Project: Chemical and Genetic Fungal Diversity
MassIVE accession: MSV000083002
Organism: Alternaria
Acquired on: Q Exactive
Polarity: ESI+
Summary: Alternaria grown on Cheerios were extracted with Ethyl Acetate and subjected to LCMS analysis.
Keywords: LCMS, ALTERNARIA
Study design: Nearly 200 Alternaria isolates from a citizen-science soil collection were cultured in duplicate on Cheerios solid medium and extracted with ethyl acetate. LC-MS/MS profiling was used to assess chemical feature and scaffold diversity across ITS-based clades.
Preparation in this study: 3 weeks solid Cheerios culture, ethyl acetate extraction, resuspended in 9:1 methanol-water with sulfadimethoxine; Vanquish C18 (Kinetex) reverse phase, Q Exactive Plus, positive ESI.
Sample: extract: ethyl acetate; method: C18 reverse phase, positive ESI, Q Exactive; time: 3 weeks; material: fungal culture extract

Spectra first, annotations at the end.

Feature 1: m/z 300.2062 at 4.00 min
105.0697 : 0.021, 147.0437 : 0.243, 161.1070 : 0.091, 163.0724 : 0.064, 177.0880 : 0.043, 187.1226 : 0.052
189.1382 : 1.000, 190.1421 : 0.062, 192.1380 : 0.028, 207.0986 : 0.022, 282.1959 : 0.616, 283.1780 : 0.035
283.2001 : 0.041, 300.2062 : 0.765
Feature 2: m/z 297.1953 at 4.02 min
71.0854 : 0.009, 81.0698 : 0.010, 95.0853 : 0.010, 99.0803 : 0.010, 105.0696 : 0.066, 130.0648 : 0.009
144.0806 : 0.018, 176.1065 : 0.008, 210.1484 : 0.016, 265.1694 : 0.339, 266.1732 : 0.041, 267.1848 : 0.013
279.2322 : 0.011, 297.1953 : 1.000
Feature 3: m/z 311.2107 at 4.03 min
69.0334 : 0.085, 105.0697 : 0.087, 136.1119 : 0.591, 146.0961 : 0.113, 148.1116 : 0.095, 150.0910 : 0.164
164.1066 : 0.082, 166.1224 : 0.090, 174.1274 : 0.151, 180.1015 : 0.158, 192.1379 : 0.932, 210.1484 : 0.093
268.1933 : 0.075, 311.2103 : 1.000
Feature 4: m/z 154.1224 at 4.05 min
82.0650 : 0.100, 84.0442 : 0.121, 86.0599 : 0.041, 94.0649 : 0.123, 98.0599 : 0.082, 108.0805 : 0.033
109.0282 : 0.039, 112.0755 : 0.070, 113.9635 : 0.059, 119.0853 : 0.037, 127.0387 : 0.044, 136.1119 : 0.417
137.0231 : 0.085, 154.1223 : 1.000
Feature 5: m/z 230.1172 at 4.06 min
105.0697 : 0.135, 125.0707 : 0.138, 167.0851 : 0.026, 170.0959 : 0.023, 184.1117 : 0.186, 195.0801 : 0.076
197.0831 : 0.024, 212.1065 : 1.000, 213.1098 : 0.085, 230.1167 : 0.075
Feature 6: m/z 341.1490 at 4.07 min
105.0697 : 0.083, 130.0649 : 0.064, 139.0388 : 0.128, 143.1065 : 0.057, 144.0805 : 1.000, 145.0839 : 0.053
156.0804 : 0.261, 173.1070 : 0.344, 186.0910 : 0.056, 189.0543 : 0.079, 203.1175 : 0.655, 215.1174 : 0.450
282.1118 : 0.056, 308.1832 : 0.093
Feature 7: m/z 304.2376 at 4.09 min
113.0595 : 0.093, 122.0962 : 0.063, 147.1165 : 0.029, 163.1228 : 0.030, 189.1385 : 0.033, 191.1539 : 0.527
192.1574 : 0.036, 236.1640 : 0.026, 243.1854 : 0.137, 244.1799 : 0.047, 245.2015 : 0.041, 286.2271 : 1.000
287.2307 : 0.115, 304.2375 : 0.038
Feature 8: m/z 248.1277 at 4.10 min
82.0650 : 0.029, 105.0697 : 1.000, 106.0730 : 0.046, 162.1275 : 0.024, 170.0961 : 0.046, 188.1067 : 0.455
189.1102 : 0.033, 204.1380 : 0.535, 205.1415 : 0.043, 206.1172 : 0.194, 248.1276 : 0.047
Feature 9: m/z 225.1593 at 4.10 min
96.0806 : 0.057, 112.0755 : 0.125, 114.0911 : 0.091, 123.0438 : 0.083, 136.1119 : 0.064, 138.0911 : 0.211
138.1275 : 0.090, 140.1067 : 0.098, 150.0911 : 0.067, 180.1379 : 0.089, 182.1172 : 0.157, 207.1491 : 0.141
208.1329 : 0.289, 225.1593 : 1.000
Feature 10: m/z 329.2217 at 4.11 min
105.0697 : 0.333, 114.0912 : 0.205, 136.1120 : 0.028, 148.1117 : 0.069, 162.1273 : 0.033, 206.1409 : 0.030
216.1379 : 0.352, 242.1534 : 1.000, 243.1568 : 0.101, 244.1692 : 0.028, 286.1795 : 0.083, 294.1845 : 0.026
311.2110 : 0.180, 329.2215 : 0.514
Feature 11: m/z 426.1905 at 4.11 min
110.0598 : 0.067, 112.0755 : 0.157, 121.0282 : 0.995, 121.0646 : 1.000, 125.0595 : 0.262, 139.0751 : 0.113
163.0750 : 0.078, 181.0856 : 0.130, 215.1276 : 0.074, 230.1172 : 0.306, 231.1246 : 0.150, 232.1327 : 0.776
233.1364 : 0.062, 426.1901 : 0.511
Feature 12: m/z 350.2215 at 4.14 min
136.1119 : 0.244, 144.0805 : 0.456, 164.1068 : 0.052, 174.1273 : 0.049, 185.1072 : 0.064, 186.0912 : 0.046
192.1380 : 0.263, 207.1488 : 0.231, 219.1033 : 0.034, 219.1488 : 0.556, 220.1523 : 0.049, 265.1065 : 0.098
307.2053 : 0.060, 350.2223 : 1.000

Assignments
1 (300.2062): Peaks explained: 282.1959 C18H24N3+, 189.1382 C12H17N2+, 161.1070 C10H13N2+. Ion formula probably C18H26N3O+. Confidence 0.81.
2 (297.1953): Peaks explained: 265.1694 C18H21N2+, 105.0696 C8H9+. Ion formula C19H25N2O+; adduct and structure open. Confidence 0.98.
3 (311.2107): Ion formula C20H27N2O+; adduct and structure open. Confidence 0.92.
4 (154.1224): Ion formula C9H16NO+; adduct and structure open.
5 (230.1172): Ion formula C14H16NO2+; adduct and structure open. Possibly an in-source product of 11.
6 (341.1490): Likely formula C19H20N2O4 ([M+H]+, ion C19H21N2O4+). Likely class: Indoles and derivatives. Confidence 0.98.
7 (304.2376): Likely formula C18H29N3O ([M+H]+, ion C18H30N3O+). Confidence 0.76.
8 (248.1277): Likely formula C14H17NO3 ([M+H]+, ion C14H18NO3+). Likely class: Benzene and substituted derivatives.
9 (225.1593): Ion formula C12H21N2O2+; adduct and structure open.
10 (329.2217): Likely formula C20H28N2O2 ([M+H]+, ion C20H29N2O2+). Confidence 0.74.
11 (426.1905): Fragment formulas: 121.0646 C8H9O+, 121.0282 C7H5O2+. Likely formula C24H27NO6 ([M+H]+, ion C24H28NO6+). Confidence 0.85.
12 (350.2215): Likely formula C22H27N3O ([M+H]+, ion C22H28N3O+).
